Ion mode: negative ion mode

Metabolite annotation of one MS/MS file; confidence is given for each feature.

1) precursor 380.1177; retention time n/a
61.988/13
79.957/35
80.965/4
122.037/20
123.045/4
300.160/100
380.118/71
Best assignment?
The ion is C18H22NO6S-. Likely class: Organic sulfuric acids and derivatives.
Peaks:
- 380.118 C18H22NO6S- precursor
- 300.160 C18H22NO3- loss of SO3
- 122.037 C7H6O2-•
- 80.965 HO3S-

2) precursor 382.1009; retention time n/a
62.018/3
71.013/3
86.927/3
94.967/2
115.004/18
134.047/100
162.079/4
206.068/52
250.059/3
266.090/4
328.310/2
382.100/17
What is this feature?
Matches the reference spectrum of S-N6-succinyladenosine. Formula C14H17N5O8, ion [M-H]-, structure O=C(O)CC(Nc1ncnc2c1ncn2C1OC(CO)C(O)C1O)C(=O)O. Compound class: Nucleosides, nucleotides, and analogues / Purine nucleosides.
Peaks:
- 382.100 C14H16N5O8- precursor
- 266.090 C10H12N5O4- (piece *Nc1ncnc2c1ncn2C1OC(CO)C(O)C1O)
- 250.059 C9H8N5O4- (piece *n1cnc2c(NC(CC(=O)O)C(=O)O)ncnc21)
- 206.068 C8H8N5O2-
- 162.079 C7H8N5-
- 134.047 C5H4N5- deprotonated adenine
- 115.004 C4H3O4- (piece *C(CC(=O)O)C(=O)O)
- 71.013 C3H3O2-

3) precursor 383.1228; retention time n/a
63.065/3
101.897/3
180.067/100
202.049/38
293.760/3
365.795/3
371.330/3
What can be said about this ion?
No confident match or formula.

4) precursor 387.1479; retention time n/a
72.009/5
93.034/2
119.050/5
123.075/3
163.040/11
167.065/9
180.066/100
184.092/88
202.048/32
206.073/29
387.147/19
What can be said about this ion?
Unknown.

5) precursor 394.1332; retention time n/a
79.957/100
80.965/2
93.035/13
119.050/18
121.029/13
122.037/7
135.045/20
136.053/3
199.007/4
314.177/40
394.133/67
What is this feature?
Ion C19H24NO6S-, likely [M-H]- of C19H25NO6S; structure open. Likely class: Organic sulfuric acids and derivatives.
Peaks:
- 394.133 C19H24NO6S- precursor
- 314.177 C19H24NO3- loss of SO3
- 199.007 C8H7O4S-
- 135.045 C8H7O2-
- 121.029 C7H5O2-
- 119.050 C8H7O-
- 93.035 C6H5O-

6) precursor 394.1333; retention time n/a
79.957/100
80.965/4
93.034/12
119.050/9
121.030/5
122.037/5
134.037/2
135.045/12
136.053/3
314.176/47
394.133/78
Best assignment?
Ion C19H24NO6S-, likely [M-H]- of C19H25NO6S; structure open. Likely class: Organic sulfuric acids and derivatives.
Peaks:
- 394.133 C19H24NO6S- precursor
- 314.176 C19H24NO3- loss of SO3
- 135.045 C8H7O2-
- 121.030 C7H5O2-
- 119.050 C8H7O-
- 93.034 C6H5O-
- 80.965 HO3S-

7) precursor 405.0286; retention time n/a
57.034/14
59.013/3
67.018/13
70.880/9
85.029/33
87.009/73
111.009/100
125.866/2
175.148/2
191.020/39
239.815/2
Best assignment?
Formula C18H14O9S ([M-H]-), rings plus double bonds: 12. No structure assigned.
Peaks:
- 191.020 C6H7O7-
- 111.009 C5H3O3-
- 87.009 C3H3O3-
- 85.029 C4H5O2-
- 67.018 C4H3O-
- 57.034 C3H5O-

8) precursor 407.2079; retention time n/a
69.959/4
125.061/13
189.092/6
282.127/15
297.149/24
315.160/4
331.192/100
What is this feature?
[M+HCOO]-, C21H30O5, CC12CCC(=O)C=C1CCC1C2C(O)CC2(C)C1CCC2(O)C(=O)CO, Hydrocortisone [level 2].
Peaks:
- 331.192 C20H27O4- (piece *C(=O)C1(O)CCC2C3CCC4=CC(=O)CCC4(C)C3C(O)CC21C)
- 315.160 C19H23O4- loss of C3H8O3
- 297.149 C19H21O3-
- 189.092 C12H13O2-
- 125.061 C7H9O2-

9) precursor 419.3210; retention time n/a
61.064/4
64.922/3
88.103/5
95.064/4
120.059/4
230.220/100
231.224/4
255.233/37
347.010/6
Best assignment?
Unknown.

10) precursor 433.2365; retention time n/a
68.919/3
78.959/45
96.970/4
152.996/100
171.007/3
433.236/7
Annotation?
Ion C21H38O7P-, likely [M-H]- of C21H39O7P; structure open. Likely class: Glycerophospholipids.
Peaks:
- 433.236 C21H38O7P- precursor
- 152.996 C3H6O5P-
- 78.959 O3P-

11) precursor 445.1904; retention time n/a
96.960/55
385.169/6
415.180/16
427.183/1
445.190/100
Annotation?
The ion is C21H33O8S-. Likely class: Steroids and steroid derivatives.
Peaks:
- 445.190 C21H33O8S- precursor
- 415.180 C20H31O7S- loss of CH2O
- 385.169 C19H29O6S- loss of C2H4O2
- 96.960 HO4S-

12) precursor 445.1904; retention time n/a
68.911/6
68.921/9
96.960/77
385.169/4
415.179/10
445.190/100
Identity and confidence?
Ion C21H33O8S-, likely [M-H]- of C21H34O8S; structure open. Likely class: Steroids and steroid derivatives.
Structure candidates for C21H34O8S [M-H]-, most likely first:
- CC12CCC(O)CC1CCC1C2C(OS(=O)(=O)O)CC2(C)C1CCC2(O)C(=O)CO (in silico): 0.08
- Ptilosteroid A, C=CC1C(O)C(O)C2C3CCC4C(O)C(O)C(OS(=O)(=O)O)CC4(C)C3CCC12C: 0.05
- CC12CCC(OS(=O)(=O)O)CC1CCC1C2C(O)CC2(C)C1CCC2(O)C(=O)CO (in silico): 0.04
- something else: 0.83
Peaks:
- 445.190 C21H33O8S- precursor
- 415.179 C20H31O7S- loss of CH2O
- 385.169 C19H29O6S- loss of C2H4O2
- 96.960 HO4S-

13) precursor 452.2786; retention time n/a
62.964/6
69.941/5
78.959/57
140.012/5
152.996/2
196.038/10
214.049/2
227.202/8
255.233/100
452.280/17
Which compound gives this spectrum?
Fragments are those of a lysophosphatidylethanolamine. Mass fits LPE 16:0, C21H44NO7P, as [M-H]-.
Peaks:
- 452.280 C21H43NO7P- precursor
- 255.233 C16H31O2-
- 227.202 C14H27O2-
- 196.038 C5H11NO5P-
- 140.012 C2H7NO4P-
- 78.959 O3P-

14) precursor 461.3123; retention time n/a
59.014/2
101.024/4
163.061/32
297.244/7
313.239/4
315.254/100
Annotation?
Ion C24H45O8-, likely [M-H]- of C24H46O8; structure open.
Structure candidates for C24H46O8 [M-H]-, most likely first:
- Dokdolipid A, CC(O)CCCCCCCCCCCCCC(CC(=O)O)OC1OC(C)C(O)C(O)C1O: 0.11
- CCCCCCCCC(O)C(O)CCCCCCCC(=O)OCC(O)C1OCC(O)C1O (in silico): 0.06
- CCCCCCCCC(O)C(O)CCCCCCCC(=O)OC(CO)C1OCC(O)C1O (in silico): 0.03
- something else: 0.80
Peaks:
- 315.254 C18H35O4-
- 163.061 C6H11O5-
- 101.024 C4H5O3-

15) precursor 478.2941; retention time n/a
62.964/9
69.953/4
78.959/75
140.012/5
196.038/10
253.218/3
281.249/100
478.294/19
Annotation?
Lipid: LPE 18:1 (C23H46NO7P, [M-H]-). Double-bond position and branching are not determined.
Peaks:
- 478.294 C23H45NO7P- precursor
- 281.249 C18H33O2-
- 196.038 C5H11NO5P-
- 140.012 C2H7NO4P-
- 78.959 O3P-

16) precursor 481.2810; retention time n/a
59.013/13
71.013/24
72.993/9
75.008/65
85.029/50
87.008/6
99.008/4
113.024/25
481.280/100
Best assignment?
Ion C26H41O8-, likely [M-H]- of C26H42O8; structure open.
Peaks:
- 481.280 C26H41O8- precursor
- 113.024 C5H5O3-
- 99.008 C4H3O3-
- 87.008 C3H3O3-
- 85.029 C4H5O2-
- 75.008 C2H3O3-
- 72.993 C2HO3-
- 71.013 C3H3O2-
- 59.013 C2H3O2-

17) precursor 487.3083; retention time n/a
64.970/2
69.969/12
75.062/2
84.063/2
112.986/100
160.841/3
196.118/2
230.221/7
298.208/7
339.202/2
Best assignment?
Not annotated.

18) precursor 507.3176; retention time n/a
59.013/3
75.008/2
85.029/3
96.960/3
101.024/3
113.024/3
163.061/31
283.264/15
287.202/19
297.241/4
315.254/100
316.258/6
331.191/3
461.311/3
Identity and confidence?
Ion C25H47O10-, likely [M+HCOO]- of C24H46O8; structure open. Likely class: Fatty Acyls.
Peaks:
- 315.254 C18H35O4-
- 283.264 C18H35O2-
- 163.061 C6H11O5-

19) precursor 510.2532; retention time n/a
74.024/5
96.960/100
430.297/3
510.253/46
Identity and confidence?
Ion C26H40NO7S-, likely [M-H]- of C26H41NO7S; structure open. Likely class: Steroids and steroid derivatives.
Structure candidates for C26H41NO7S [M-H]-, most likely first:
- CC(CCC(=O)NCC(=O)O)C1CCC2C3CC=C4CC(OS(=O)(=O)O)CCC4(C)C3CCC12C: 0.49
- something else: 0.51
Peaks:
- 510.253 C26H40NO7S- precursor
- 96.960 HO4S-
- 74.024 C2H4NO2-

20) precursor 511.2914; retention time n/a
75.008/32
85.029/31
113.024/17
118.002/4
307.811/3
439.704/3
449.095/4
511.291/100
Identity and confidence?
Ion C27H43O9-, likely [M-H]- of C27H44O9; structure open. Likely class: Steroids and steroid derivatives.
Structure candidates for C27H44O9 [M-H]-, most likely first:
- CC12CCC(O)CC1CCC1C2CCC2(C)C(C(CO)OC3OC(C(=O)O)C(O)C(O)C3O)CCC12: 0.18
- Pregnanetriol 3a-O-b-glucuronide, CC(O)C1(O)CCC2C3CCC4CC(OC5OC(C(=O)O)C(O)C(O)C5O)CCC4(C)C3CCC21C: 0.09
- CC(O)C1CCC2C3CC(OC4OC(C(=O)O)C(O)C(O)C4O)C4CC(O)CCC4(C)C3CCC12C: 0.07
- CC(O)C1CCC2C3CC(O)C4CC(OC5OC(C(=O)O)C(O)C(O)C5O)CCC4(C)C3CCC12C: 0.06
- CC(OC1OC(C(=O)O)C(O)C(O)C1O)C1CCC2C3CC(O)C4CC(O)CCC4(C)C3CCC12C: 0.03
- something else: 0.57
Peaks:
- 511.291 C27H43O9- precursor
- 113.024 C5H5O3-
- 85.029 C4H5O2-
- 75.008 C2H3O3-
